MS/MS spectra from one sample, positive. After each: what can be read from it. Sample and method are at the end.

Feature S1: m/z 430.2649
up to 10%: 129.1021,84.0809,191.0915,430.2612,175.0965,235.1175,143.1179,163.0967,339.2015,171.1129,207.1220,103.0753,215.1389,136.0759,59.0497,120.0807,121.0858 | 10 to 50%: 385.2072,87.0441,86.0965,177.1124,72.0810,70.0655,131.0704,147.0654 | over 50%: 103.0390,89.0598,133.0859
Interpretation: Ion formula C18H40NO10+; adduct and structure open. Estimated probability 0.97. It comes off at 2.2 min.
Peak assignments: 87.0441 C4H7O2+; 89.0598 C4H9O2+; 103.0390 C4H7O3+; 103.0753 C5H11O2+; 131.0704 C6H11O3+; 147.0654 C6H11O4+; 163.0967 C7H15O4+; 175.0965 C8H15O4+; 177.1124 C8H17O4+; 191.0915 C8H15O5+; 207.1220 C9H19O5+; 235.1175 C10H19O6+; 339.2015 C15H31O8+ (C3H9NO2 lost); 385.2072 C16H33O10+ (C2H7N lost); 430.2612 C18H40NO10+ (precursor)

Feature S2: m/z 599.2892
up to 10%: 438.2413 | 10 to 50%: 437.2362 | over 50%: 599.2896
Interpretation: Ion C24H48NaO15+, likely [M+Na]+ of C24H48O15; structure open. Likely class: Organooxygen compounds. This ion alone may not settle the call. Estimated probability 0.92. It comes off at 2.5 min.
Peak assignments: 437.2362 C18H38NaO10+; 599.2896 C24H48NaO15+ (precursor)

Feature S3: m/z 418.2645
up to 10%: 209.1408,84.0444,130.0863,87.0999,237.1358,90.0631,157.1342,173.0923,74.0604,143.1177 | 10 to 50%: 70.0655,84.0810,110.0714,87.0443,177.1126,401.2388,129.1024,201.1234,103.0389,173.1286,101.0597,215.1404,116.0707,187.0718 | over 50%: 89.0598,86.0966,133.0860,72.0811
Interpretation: Ion formula C17H40NO10+; adduct and structure open. Estimated probability 0.99. It comes off at 2.4 min.
Peak assignments: 87.0443 C4H7O2+; 89.0598 C4H9O2+; 101.0597 C5H9O2+; 103.0389 C4H7O3+; 177.1126 C8H17O4+; 401.2388 C17H37O10+ (NH3 lost)

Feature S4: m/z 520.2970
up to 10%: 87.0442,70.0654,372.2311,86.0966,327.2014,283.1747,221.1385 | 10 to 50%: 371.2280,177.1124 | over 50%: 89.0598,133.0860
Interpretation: Ion C21H46NO13+, likely [M+NH4]+ of C21H42O13; structure open. Likely class: Organooxygen compounds. Estimated probability 0.92. It comes off at 2.5 min.
Possible structures for C21H42O13 [M+NH4]+ (probability): OCCOCCOCCOCCOCCOCCOCCOCCOC1OCC(O)C(O)C1O (in silico) 10%; OCCOCCOCCOCCOCCOCCOCCOCCOC1OC(CO)C(O)C1O (in silico) 5%; none of these 85%
Peak assignments: 87.0442 C4H7O2+; 89.0598 C4H9O2+; 177.1124 C8H17O4+; 371.2280 C16H35O9+

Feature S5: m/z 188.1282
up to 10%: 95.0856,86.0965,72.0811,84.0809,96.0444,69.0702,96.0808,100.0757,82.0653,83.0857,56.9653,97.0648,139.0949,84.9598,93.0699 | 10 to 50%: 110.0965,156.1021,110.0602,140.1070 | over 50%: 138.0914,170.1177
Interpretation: Ion C9H18NO3+, likely [M+H]+ of C9H17NO3; structure open. Estimated probability 0.98. It comes off at 2.1 min.
Peak assignments: 69.0702 C5H9+; 72.0811 C4H10N+; 82.0653 C5H8N+; 83.0857 C6H11+; 84.0809 C5H10N+; 86.0965 C5H12N+; 95.0856 C7H11+ (C2H7NO3 lost); 96.0444 C5H6NO+ (C4H12O2 lost); 96.0808 C6H10N+ (C3H8O3 lost); 97.0648 C6H9O+ (C3H9NO2 lost); 100.0757 C5H10NO+ (C4H8O2 lost); 110.0602 C6H8NO+ (C3H10O2 lost); 110.0965 C7H12N+ (C2H6O3 lost); 138.0914 C8H12NO+ (CH6O2 lost); 140.1070 C8H14NO+ (CH4O2 lost); 156.1021 C8H14NO2+ (CH4O lost); 170.1177 C9H16NO2+ (H2O lost)

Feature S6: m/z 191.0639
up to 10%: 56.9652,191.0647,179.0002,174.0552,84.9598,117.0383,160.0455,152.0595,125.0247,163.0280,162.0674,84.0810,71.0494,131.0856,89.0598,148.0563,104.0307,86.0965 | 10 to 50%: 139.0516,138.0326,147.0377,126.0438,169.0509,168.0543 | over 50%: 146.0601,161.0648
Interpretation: Unknown. It comes off at 2.1 min.

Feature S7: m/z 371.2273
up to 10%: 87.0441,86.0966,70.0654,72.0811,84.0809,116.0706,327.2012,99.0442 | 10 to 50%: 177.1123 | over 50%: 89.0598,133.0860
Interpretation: C16H34O9, seen as [M+H]+; assigned to Octaethylene glycol, OCCOCCOCCOCCOCCOCCOCCOCCO. Likely class: Organooxygen compounds. Estimated probability 0.90. It comes off at 2.3 min.
Possible structures for C16H34O9 [M+H]+ (probability): Octaethylene glycol, OCCOCCOCCOCCOCCOCCOCCOCCO 90%; none of these 10%
Peak assignments: 87.0441 C4H7O2+; 89.0598 C4H9O2+ from *CCOCCO; 177.1123 C8H17O4+ from *CCOCCOCCOCCO

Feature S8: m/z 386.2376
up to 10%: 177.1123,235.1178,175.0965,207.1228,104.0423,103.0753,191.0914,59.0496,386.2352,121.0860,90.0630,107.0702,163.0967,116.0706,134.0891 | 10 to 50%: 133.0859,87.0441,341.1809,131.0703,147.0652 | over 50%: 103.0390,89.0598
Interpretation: Ion C16H36NO9+, likely [M+NH4]+ of C16H32O9; structure open. Estimated probability 0.97. It comes off at 2.2 min.
Possible structures for C16H32O9 [M+NH4]+ (probability): CCOC(=O)COCCOCCOCCOCCOCCOCCO 14%; none of these 86%
Peak assignments: 59.0496 C3H7O+; 87.0441 C4H7O2+; 89.0598 C4H9O2+; 103.0390 C4H7O3+; 103.0753 C5H11O2+; 131.0703 C6H11O3+; 147.0652 C6H11O4+; 175.0965 C8H15O4+; 177.1123 C8H17O4+; 191.0914 C8H15O5+; 207.1228 C9H19O5+; 341.1809 C14H29O9+ (C2H7N lost); 386.2352 C16H36NO9+ (precursor)

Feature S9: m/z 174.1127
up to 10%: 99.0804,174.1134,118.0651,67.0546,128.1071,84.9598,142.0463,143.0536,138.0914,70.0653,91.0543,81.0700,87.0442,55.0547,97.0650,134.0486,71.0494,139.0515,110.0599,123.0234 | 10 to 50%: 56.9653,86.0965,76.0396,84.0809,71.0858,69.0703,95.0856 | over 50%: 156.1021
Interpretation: Ion C8H16NO3+, likely [M+H]+ of C8H15NO3; structure open. Estimated probability 0.91. It comes off at 2.4 min.
Peak assignments: 55.0547 C4H7+; 67.0546 C5H7+; 69.0703 C5H9+; 70.0653 C4H8N+; 71.0494 C4H7O+; 71.0858 C5H11+; 76.0396 C2H6NO2+ (C6H10O lost); 81.0700 C6H9+ (C2H7NO3 lost); 84.0809 C5H10N+ (C3H6O3 lost); 86.0965 C5H12N+ (C3H4O3 lost); 87.0442 C4H7O2+ (C4H9NO lost); 91.0543 C7H7+ (CH9NO3 lost); 95.0856 C7H11+ (CH5NO3 lost); 97.0650 C6H9O+ (C2H7NO2 lost); 99.0804 C6H11O+ (C2H5NO2 lost); 110.0599 C6H8NO+ (C2H8O2 lost); 128.1071 C7H14NO+ (CH2O2 lost); 138.0914 C8H12NO+ (2 H2O lost); 156.1021 C8H14NO2+ (H2O lost); 174.1134 C8H16NO3+ (precursor)

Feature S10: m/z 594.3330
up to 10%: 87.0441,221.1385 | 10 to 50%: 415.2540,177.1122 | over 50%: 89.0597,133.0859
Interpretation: Ion C24H52NO15+, likely [M+NH4]+ of C24H48O15; structure open. Likely class: Organooxygen compounds. Estimated probability 0.99. It comes off at 2.5 min.
Possible structures for C24H48O15 [M+NH4]+ (probability): OCCOCCOCCOCCOCCOCCOCCOCCOCCOC1OC(CO)C(O)C(O)C1O (in silico) 21%; none of these 79%
Peak assignments: 87.0441 C4H7O2+; 89.0597 C4H9O2+; 177.1122 C8H17O4+; 415.2540 C18H39O10+

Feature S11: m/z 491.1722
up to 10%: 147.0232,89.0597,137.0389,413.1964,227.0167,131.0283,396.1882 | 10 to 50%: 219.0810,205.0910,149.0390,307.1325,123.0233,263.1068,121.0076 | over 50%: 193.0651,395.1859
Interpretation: Unassigned. It comes off at 2.4 min.

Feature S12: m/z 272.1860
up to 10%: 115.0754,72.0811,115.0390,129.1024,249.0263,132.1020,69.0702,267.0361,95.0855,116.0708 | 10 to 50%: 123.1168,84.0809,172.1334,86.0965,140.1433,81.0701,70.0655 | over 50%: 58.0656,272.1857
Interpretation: Level 3: related to the [M+H]+ ion of 2,2,6,6-Tetramethyl-4-piperidinyl methacrylate, C=C(C)C(=O)OC1CC(C)(C)NC(C)(C)C1, with +CH2O2 (+46.0055 Da). (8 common, 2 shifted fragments) Likely C14H25NO4, observed as [M+H]+. Treat the relationship as a lead only. It comes off at 2.3 min.
Peak assignments: 58.0656 C3H8N+; 69.0702 C5H9+; 81.0701 C6H9+; 84.0809 C5H10N+; 95.0855 C7H11+; 115.0390 C5H7O3+; 115.0754 C6H11O2+; 123.1168 C9H15+; 140.1433 C9H18N+; 272.1857 C14H26NO4+ (precursor)

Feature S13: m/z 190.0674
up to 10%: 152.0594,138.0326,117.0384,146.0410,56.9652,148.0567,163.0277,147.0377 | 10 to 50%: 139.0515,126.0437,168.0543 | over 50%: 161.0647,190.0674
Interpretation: Not annotated. It comes off at 2.2 min.

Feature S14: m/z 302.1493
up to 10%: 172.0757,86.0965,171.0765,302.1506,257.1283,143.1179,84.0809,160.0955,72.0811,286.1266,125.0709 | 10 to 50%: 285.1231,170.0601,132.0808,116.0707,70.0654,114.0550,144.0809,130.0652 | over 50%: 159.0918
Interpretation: Level 3: C16H19N3O3 | [M+H]+ | trp-pro or isomer | NC(Cc1c[nH]c2ccccc12)C(=O)N1CCCC1C(=O)O. Belongs to Carboxylic acids and derivatives. It comes off at 2.5 min.
Peak assignments: 132.0808 C9H10N+; 144.0809 C10H10N+; 159.0918 C10H11N2+; 170.0601 C11H8NO+; 257.1283 C15H17N2O2+ (CH3NO lost); 285.1231 C16H17N2O3+ (NH3 lost); 302.1506 C16H20N3O3+ (precursor)

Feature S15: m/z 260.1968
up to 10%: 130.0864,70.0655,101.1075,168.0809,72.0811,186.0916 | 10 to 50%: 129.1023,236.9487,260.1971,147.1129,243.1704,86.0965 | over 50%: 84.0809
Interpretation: [M+H]+ of C12H25N3O3. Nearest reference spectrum H-Lys-Leu-OH, CC(C)CC(NC(=O)C(N)CCCCN)C(=O)O; the fit is partial, so an isomer is as likely. The isomer Lysyl-Isoleucine (CCC(C)C(NC(=O)C(N)CCCCN)C(=O)O) fits about as well. (Organic acids and derivatives > Carboxylic acids and derivatives). It comes off at 2.0 min.
Peak assignments: 84.0809 C5H10N+; 86.0965 C5H12N+; 101.1075 C5H13N2+; 129.1023 C6H13N2O+; 130.0864 C6H12NO2+; 147.1129 C6H15N2O2+; 243.1704 C12H23N2O3+ (NH3 lost); 260.1971 C12H26N3O3+ (precursor)

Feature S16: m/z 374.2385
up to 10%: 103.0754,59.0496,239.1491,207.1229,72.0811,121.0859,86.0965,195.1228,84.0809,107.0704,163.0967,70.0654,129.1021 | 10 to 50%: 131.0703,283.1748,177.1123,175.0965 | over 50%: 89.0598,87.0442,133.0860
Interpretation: Ion C15H36NO9+, likely [M+NH4]+ of C15H32O9; structure open. Likely class: Organooxygen compounds. Estimated probability 0.94. It comes off at 2.3 min.
Possible structures for C15H32O9 [M+NH4]+ (probability): OCCOCCOCCOCCOCCOCCOCC(O)CO 16%; none of these 84%
Peak assignments: 59.0496 C3H7O+; 87.0442 C4H7O2+; 89.0598 C4H9O2+; 103.0754 C5H11O2+; 107.0704 C4H11O3+; 131.0703 C6H11O3+; 175.0965 C8H15O4+; 177.1123 C8H17O4+; 195.1228 C8H19O5+; 239.1491 C10H23O6+; 283.1748 C12H27O7+ (C3H9NO2 lost)

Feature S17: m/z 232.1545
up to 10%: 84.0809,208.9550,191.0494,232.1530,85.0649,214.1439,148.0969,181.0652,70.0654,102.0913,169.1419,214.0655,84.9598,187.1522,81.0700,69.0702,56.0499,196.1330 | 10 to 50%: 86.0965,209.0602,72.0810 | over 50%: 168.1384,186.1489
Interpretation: Ion formula C11H22NO4+; adduct and structure open. Likely class: Carboxylic acids and derivatives. Estimated probability 1.00. It comes off at 2.4 min.
Peak assignments: 70.0654 C4H8N+; 72.0810 C4H10N+; 84.0809 C5H10N+; 85.0649 C5H9O+; 86.0965 C5H12N+; 102.0913 C5H12NO+; 148.0969 C6H14NO3+ (C5H8O lost); 168.1384 C10H18NO+ (CH2O2 + H2O lost); 186.1489 C10H20NO2+ (CH2O2 lost); 214.1439 C11H20NO3+ (H2O lost); 232.1530 C11H22NO4+ (precursor)

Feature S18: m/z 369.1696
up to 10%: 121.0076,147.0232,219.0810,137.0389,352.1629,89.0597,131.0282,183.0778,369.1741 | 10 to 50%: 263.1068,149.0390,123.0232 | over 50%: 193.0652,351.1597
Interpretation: Unassigned. It comes off at 2.1 min.

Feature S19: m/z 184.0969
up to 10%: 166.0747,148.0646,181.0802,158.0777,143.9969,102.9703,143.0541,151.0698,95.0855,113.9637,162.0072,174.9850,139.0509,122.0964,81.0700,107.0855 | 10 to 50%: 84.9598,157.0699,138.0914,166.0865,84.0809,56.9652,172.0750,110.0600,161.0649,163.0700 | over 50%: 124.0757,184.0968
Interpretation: Ion formula C9H14NO3+; adduct and structure open. Estimated probability 0.99. It comes off at 2.3 min.
Peak assignments: 81.0700 C6H9+; 84.0809 C5H10N+; 95.0855 C7H11+ (C2H3NO3 lost); 107.0855 C8H11+ (CH3NO3 lost); 110.0600 C6H8NO+ (C3H6O2 lost); 122.0964 C8H12N+ (CH2O3 lost); 124.0757 C7H10NO+ (C2H4O2 lost); 138.0914 C8H12NO+ (CH2O2 lost); 166.0865 C9H12NO2+ (H2O lost); 184.0968 C9H14NO3+ (precursor)

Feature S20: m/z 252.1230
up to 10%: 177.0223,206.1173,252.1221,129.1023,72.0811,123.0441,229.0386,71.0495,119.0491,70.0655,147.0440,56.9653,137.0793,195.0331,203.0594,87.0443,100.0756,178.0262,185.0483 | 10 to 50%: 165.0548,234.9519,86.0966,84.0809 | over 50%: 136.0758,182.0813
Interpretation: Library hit: Tyr-C4:0; C13H17NO4; [M+H]+; CCCC(=O)NC(Cc1ccc(O)cc1)C(=O)O. It comes off at 2.3 min.
Peak assignments: 70.0655 C4H8N+; 71.0495 C4H7O+ from *C(=O)CCC; 72.0811 C4H10N+; 84.0809 C5H10N+; 86.0966 C5H12N+; 87.0443 C4H7O2+; 100.0756 C5H10NO+; 119.0491 C8H7O+; 123.0441 C7H7O2+; 136.0758 C8H10NO+ tyrosine immonium; 147.0440 C9H7O2+; 165.0548 C9H9O3+ from *C(Cc1ccc(O)cc1)C(=O)O; 182.0813 C9H12NO3+ from *NC(Cc1ccc(O)cc1)C(=O)O; 206.1173 C12H16NO2+ (CH2O2 lost); 252.1221 C13H18NO4+ (precursor)

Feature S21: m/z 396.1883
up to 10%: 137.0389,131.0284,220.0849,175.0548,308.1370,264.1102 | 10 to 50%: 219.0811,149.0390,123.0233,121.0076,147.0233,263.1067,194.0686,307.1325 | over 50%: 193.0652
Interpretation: Unknown. It comes off at 2.4 min.

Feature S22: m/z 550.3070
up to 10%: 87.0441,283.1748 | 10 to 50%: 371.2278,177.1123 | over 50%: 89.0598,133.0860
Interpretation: Ion C22H48NO14+, likely [M+NH4]+ of C22H44O14; structure open. Likely class: Organooxygen compounds. Estimated probability 0.99. It comes off at 2.3 min.
Possible structures for C22H44O14 [M+NH4]+ (probability): OCCOCCOCCOCCOCCOCCOCCOCCOC1OC(CO)C(O)C(O)C1O (in silico) 20%; none of these 80%
Peak assignments: 89.0598 C4H9O2+; 177.1123 C8H17O4+; 371.2278 C16H35O9+

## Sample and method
Sample origin: Homo sapiens
Mass spectrometer: Q Exactive
Study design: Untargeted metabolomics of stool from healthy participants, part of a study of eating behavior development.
Extract: ethanol-water (9:1)
Method: C18 RP-UHPLC, Q Exactive, positive mode
Material: stool
Clinical group: healthy
Dataset: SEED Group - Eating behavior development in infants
Tags: Metabolomics
